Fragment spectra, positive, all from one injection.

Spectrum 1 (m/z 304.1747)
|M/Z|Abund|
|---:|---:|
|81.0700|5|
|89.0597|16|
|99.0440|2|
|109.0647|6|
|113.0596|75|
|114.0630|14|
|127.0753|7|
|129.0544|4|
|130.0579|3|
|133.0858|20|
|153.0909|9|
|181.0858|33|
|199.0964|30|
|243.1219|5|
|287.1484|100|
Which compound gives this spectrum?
Best ion formula, uncertain: C14H26NO6+. (p = 0.62). Retention 199 s.
Peaks: 287.1484: C14H23O6+ (NH3 lost); 243.1219: C12H19O5+ (C2H7NO lost); 199.0964: C10H15O4+; 153.0909: C9H13O2+; 133.0858: C6H13O3+; 129.0544: C6H9O3+; 127.0753: C7H11O2+; 113.0596: C6H9O2+; 109.0647: C7H9O+; 89.0597: C4H9O2+; 81.0700: C6H9+

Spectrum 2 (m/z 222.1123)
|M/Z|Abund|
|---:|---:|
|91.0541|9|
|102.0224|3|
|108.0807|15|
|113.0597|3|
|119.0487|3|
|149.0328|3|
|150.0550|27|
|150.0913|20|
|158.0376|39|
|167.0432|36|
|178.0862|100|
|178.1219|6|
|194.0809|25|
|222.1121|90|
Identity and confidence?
C12H16NO3+; most likely C12H15NO3 as [M+H]+. No structure assigned. (p = 0.92). Retention 192 s.
Peaks: 222.1121: C12H16NO3+ (precursor); 194.0809: C10H12NO3+ (C2H4 lost); 178.1219: C11H16NO+ (CO2 lost); 178.0862: C10H12NO2+ (C2H4O lost); 150.0913: C9H12NO+ (C3H4O2 lost); 150.0550: C8H8NO2+ (C4H8O lost); 108.0807: C7H10N+; 91.0541: C7H7+

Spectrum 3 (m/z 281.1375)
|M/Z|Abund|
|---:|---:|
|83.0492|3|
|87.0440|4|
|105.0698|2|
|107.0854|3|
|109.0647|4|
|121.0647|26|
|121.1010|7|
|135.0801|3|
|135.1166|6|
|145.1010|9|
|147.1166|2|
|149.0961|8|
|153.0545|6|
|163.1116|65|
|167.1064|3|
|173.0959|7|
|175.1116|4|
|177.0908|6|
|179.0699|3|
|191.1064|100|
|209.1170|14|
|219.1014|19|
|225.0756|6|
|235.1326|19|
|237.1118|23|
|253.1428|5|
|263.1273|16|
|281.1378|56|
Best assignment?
The ion is C15H21O5+. (p = 0.99). Retention 170 s.
Peaks: 281.1378: C15H21O5+ (precursor); 263.1273: C15H19O4+ (H2O lost); 253.1428: C14H21O4+ (CO lost); 237.1118: C13H17O4+ (C2H4O lost); 235.1326: C14H19O3+ (CH2O2 lost); 225.0756: C11H13O5+ (C4H8 lost); 219.1014: C13H15O3+ (C2H6O2 lost); 209.1170: C12H17O3+ (C3H4O2 lost); 191.1064: C12H15O2+ (C3H6O3 lost); 177.0908: C11H13O2+; 173.0959: C12H13O+; 163.1116: C11H15O+; 153.0545: C8H9O3+; 149.0961: C10H13O+; 145.1010: C11H13+; 135.1166: C10H15+; 121.1010: C9H13+; 121.0647: C8H9O+; 109.0647: C7H9O+

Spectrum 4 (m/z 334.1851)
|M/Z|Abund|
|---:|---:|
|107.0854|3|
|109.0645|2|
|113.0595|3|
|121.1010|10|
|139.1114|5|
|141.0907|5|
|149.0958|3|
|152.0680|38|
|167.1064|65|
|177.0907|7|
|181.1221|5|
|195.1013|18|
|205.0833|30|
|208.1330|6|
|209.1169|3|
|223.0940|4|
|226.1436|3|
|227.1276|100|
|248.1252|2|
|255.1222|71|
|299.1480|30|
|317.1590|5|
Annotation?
C15H28NO7+; most likely C15H24O7 as [M+NH4]+. No structure assigned. (p = 0.98). Retention 178 s.
Peaks: 317.1590: C15H25O7+ (NH3 lost); 299.1480: C15H23O6+ (H2O + NH3 lost); 255.1222: C13H19O5+ (C2H9NO2 lost); 227.1276: C12H19O4+; 208.1330: C12H18NO2+; 181.1221: C11H17O2+; 177.0907: C11H13O2+; 167.1064: C10H15O2+; 141.0907: C8H13O2+; 139.1114: C9H15O+; 121.1010: C9H13+

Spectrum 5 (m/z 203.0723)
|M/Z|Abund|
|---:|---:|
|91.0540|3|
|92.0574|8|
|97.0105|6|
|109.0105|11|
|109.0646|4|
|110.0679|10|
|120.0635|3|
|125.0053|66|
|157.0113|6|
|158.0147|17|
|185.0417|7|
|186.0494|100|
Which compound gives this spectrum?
Unknown. Retention 196 s.

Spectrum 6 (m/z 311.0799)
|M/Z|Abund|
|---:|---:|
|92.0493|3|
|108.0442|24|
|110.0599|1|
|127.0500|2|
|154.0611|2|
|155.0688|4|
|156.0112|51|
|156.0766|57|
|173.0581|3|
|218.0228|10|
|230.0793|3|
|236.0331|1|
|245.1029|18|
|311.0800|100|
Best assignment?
Neutral formula C12H14N4O4S ([M+H]+); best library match Sulfadimethoxine, SMILES COc1cc(NS(=O)(=O)c2ccc(N)cc2)nc(OC)n1. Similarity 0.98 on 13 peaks. Retention 173 s.
Peaks: 311.0800: C12H15N4O4S+ (precursor); 245.1029: C12H13N4O2+ (H2O2S lost); 218.0228: C6H8N3O4S+ (*S(=O)(=O)Nc1cc(OC)nc(OC)n1); 156.0766: C6H10N3O2+ (*Nc1cc(OC)nc(OC)n1); 156.0112: C6H6NO2S+ (*S(=O)(=O)c1ccc(N)cc1); 154.0611: C6H8N3O2+ (*Nc1cc(OC)nc(OC)n1); 127.0500: C5H7N2O2+; 110.0599: C6H8NO+; 108.0442: C6H6NO+; 92.0493: C6H6N+ (*c1ccc(N)cc1)

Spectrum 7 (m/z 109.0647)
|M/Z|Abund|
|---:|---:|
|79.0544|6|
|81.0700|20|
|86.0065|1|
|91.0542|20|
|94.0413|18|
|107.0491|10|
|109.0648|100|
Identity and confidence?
The ion is C7H9O+. Class: Phenols. (p = 1.00). Retention 200 s.
Peaks: 109.0648: C7H9O+ (precursor); 94.0413: C6H6O+•; 91.0542: C7H7+ (H2O lost); 81.0700: C6H9+ (CO lost); 79.0544: C6H7+ (CH2O lost)

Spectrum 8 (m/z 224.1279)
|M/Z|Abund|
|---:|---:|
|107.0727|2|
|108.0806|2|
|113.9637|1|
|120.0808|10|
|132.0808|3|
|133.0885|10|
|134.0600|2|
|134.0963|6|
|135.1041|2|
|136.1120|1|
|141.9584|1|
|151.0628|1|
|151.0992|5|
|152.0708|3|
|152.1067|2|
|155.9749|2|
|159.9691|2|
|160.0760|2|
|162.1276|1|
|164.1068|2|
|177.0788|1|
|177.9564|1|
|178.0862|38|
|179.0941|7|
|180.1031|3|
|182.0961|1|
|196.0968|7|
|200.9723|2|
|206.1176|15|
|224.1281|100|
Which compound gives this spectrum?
The ion is C12H18NO3+. (p = 1.00). Retention 198 s.
Peaks: 224.1281: C12H18NO3+ (precursor); 206.1176: C12H16NO2+ (H2O lost); 196.0968: C10H14NO3+ (C2H4 lost); 179.0941: C10H13NO2+•; 178.0862: C10H12NO2+ (C2H6O lost); 164.1068: C10H14NO+ (C2H4O2 lost); 160.0760: C10H10NO+ (C2H8O2 lost); 152.1067: C9H14NO+ (C3H4O2 lost); 152.0708: C8H10NO2+ (C4H8O lost); 151.0992: C9H13NO+•; 134.0963: C9H12N+ (C3H6O3 lost); 134.0600: C8H8NO+ (C4H10O2 lost); 132.0808: C9H10N+ (C3H8O3 lost); 120.0808: C8H10N+; 108.0806: C7H10N+

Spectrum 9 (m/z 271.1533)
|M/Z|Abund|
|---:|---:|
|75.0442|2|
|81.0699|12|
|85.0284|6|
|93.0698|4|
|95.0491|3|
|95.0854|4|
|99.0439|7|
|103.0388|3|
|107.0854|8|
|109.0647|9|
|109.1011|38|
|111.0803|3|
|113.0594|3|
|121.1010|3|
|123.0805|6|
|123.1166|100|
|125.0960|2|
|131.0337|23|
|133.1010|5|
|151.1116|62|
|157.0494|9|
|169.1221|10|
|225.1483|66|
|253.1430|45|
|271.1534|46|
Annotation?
The ion is C14H23O5+. (p = 0.99). Retention 196 s.
Peaks: 271.1534: C14H23O5+ (precursor); 253.1430: C14H21O4+ (H2O lost); 225.1483: C13H21O3+ (CH2O2 lost); 169.1221: C10H17O2+; 157.0494: C7H9O4+; 151.1116: C10H15O+; 133.1010: C10H13+; 131.0337: C5H7O4+; 123.1166: C9H15+; 123.0805: C8H11O+; 109.1011: C8H13+; 109.0647: C7H9O+; 107.0854: C8H11+; 99.0439: C5H7O2+; 95.0854: C7H11+; 85.0284: C4H5O2+; 81.0699: C6H9+

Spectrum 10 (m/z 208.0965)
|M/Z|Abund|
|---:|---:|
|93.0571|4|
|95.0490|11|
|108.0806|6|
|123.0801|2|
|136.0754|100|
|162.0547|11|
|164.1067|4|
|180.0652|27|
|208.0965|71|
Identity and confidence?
C11H14NO3+; most likely C11H13NO3 as [M+H]+. No structure assigned. (p = 0.73). Retention 190 s.
Peaks: 208.0965: C11H14NO3+ (precursor); 180.0652: C9H10NO3+ (C2H4 lost); 162.0547: C9H8NO2+ (C2H6O lost); 136.0754: C8H10NO+ (C3H4O2 lost); 108.0806: C7H10N+; 95.0490: C6H7O+
Chance of each structure for C11H13NO3 [M+H]+: ethyl 4-[formyl(methyl)amino]benzoate, CCOC(=O)c1ccc(N(C)C=O)cc1: 0.29; ethyl N-(4-formylphenyl)-N-methylcarbamate, CCOC(=O)N(C)c1ccc(C=O)cc1: 0.04; something else: 0.67

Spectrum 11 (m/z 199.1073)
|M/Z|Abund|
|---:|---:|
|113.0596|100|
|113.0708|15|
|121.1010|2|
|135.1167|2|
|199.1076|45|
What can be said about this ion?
The ion is C9H15N2O3+. (p = 0.99). Retention 183 s.
Peaks: 199.1076: C9H15N2O3+ (precursor); 113.0708: C5H9N2O+ (C4H6O2 lost); 113.0596: C6H9O2+ (C3H6N2O lost)

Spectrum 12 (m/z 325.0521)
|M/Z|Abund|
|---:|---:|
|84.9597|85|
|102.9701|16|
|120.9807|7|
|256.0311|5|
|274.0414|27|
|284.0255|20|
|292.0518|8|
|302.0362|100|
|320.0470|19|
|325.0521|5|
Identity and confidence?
Not annotated. Retention 197 s.

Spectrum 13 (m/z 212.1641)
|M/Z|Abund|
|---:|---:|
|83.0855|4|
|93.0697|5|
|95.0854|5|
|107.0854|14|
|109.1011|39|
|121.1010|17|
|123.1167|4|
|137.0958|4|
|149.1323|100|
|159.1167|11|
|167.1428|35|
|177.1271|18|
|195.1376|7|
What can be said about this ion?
The ion is C12H22NO2+. (p = 1.00). Retention 179 s.
Peaks: 195.1376: C12H19O2+ (NH3 lost); 177.1271: C12H17O+ (H2O + NH3 lost); 167.1428: C11H19O+ (CH3NO lost); 159.1167: C12H15+ (2 H2O + NH3 lost); 149.1323: C11H17+ (CH5NO2 lost); 123.1167: C9H15+ (C3H7NO2 lost); 121.1010: C9H13+ (C3H9NO2 lost); 109.1011: C8H13+; 107.0854: C8H11+; 95.0854: C7H11+; 93.0697: C7H9+; 83.0855: C6H11+

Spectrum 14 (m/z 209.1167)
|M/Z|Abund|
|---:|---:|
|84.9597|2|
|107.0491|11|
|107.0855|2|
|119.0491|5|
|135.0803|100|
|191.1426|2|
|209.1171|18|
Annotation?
The ion is C12H17O3+. (p = 0.99). Retention 188 s.
Peaks: 209.1171: C12H17O3+ (precursor); 135.0803: C9H11O+ (C3H6O2 lost); 119.0491: C8H7O+ (C4H10O2 lost); 107.0491: C7H7O+

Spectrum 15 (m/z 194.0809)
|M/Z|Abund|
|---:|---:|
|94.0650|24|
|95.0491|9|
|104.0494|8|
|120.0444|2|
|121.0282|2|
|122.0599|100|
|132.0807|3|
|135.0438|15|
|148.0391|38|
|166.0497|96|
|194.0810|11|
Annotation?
C10H12NO3+; most likely C10H11NO3 as [M+H]+. No structure assigned. Class: Benzene and substituted derivatives. (p = 0.92). Retention 176 s.
Peaks: 194.0810: C10H12NO3+ (precursor); 166.0497: C8H8NO3+ (C2H4 lost); 148.0391: C8H6NO2+ (C2H6O lost); 135.0438: C8H7O2+ (C2H5NO lost); 122.0599: C7H8NO+ (C3H4O2 lost); 104.0494: C7H6N+ (C3H6O3 lost); 95.0491: C6H7O+ (C4H5NO2 lost); 94.0650: C6H8N+

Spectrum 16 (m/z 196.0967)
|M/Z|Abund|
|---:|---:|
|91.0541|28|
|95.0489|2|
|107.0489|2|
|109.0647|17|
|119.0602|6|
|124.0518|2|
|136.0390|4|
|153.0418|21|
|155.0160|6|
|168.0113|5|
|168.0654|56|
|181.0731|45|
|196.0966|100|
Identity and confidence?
C10H14NO3+; most likely C10H13NO3 as [M+H]+. No structure assigned. (p = 0.95). Retention 194 s.
Peaks: 196.0966: C10H14NO3+ (precursor); 181.0731: C9H11NO3+•; 168.0654: C8H10NO3+ (C2H4 lost); 153.0418: C7H7NO3+•; 136.0390: C7H6NO2+ (C3H8O lost); 109.0647: C7H9O+ (C3H5NO2 lost); 91.0541: C7H7+

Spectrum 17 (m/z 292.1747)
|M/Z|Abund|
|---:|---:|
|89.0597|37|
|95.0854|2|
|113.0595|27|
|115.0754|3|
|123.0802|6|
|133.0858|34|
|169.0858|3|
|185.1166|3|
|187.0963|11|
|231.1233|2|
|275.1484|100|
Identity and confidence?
The ion is C13H26NO6+. (p = 0.94). Retention 175 s.
Peaks: 275.1484: C13H23O6+ (NH3 lost); 187.0963: C9H15O4+; 133.0858: C6H13O3+; 123.0802: C8H11O+; 113.0595: C6H9O2+; 89.0597: C4H9O2+

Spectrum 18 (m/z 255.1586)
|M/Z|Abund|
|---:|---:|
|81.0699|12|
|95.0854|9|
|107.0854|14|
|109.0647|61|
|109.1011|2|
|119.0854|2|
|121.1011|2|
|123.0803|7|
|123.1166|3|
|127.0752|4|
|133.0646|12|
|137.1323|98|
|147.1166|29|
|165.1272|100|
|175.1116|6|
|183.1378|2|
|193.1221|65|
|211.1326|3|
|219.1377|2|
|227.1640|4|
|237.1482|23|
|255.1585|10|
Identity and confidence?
The ion is C14H23O4+. (p = 1.00). Retention 188 s.
Peaks: 255.1585: C14H23O4+ (precursor); 237.1482: C14H21O3+ (H2O lost); 193.1221: C12H17O2+ (C2H6O2 lost); 175.1116: C12H15O+ (C2H8O3 lost); 165.1272: C11H17O+ (C3H6O3 lost); 147.1166: C11H15+; 137.1323: C10H17+; 133.0646: C9H9O+; 123.0803: C8H11O+; 109.0647: C7H9O+; 107.0854: C8H11+; 95.0854: C7H11+; 81.0699: C6H9+

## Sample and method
Species: Homo sapiens
MS platform: Q Exactive
Material: tooth powder
Method: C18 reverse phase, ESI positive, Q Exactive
Extract: methanol-water (1:1)
Clinical group: no disease reported
Data set: phase2 1000 teeth
